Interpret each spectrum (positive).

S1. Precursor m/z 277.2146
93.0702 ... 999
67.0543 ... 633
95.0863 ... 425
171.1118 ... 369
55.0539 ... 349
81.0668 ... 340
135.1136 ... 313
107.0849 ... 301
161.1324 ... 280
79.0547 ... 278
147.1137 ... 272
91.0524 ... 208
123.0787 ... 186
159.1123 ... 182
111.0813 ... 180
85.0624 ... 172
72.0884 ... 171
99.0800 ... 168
Ion formula probably C18H29O2+. (p = 0.85).
Peaks: 55.0539 C4H7+; 67.0543 C5H7+; 79.0547 C6H7+; 93.0702 C7H9+; 95.0863 C7H11+; 99.0800 C6H11O+; 107.0849 C8H11+; 111.0813 C7H11O+; 161.1324 C12H17+

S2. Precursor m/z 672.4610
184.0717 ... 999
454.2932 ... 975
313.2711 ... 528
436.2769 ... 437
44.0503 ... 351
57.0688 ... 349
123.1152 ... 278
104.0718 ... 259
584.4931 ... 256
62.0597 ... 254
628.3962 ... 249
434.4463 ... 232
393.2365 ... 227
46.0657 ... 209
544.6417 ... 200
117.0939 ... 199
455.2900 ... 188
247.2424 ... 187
Lipid: PC 28:3 (C36H66NO8P, [M+H]+).
Peaks: 44.0503 C2H6N+; 46.0657 C2H8N+; 57.0688 C4H9+; 62.0597 C2H8NO+; 184.0717 C5H15NO4P+; 247.2424 C18H31+; 313.2711 C19H37O3+; 454.2932 C21H45NO7P+; 455.2900 C25H44O5P+; 628.3962 C33H59NO8P+ (C3H8 lost)

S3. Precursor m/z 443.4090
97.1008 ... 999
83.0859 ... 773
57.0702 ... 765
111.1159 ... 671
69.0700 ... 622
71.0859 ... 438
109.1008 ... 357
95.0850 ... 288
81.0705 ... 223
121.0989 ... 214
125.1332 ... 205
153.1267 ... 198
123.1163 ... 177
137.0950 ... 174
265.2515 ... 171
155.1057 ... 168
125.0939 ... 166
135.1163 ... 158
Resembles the [M+H]+ spectrum of MG 24:1 (m/z 441.3938); the precursor differs by +H2. Ion C27H55O4+, neutral C27H54O4. The formula is firmer than the structure.
Peaks: 57.0702 C4H9+; 69.0700 C5H9+; 71.0859 C5H11+; 81.0705 C6H9+; 83.0859 C6H11+; 95.0850 C7H11+; 97.1008 C7H13+; 109.1008 C8H13+; 111.1159 C8H15+; 123.1163 C9H15+; 125.1332 C9H17+; 135.1163 C10H15+; 153.1267 C10H17O+

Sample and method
Source: Homo sapiens
Acquired on: 6545 Q-TOF LC/MS
Project: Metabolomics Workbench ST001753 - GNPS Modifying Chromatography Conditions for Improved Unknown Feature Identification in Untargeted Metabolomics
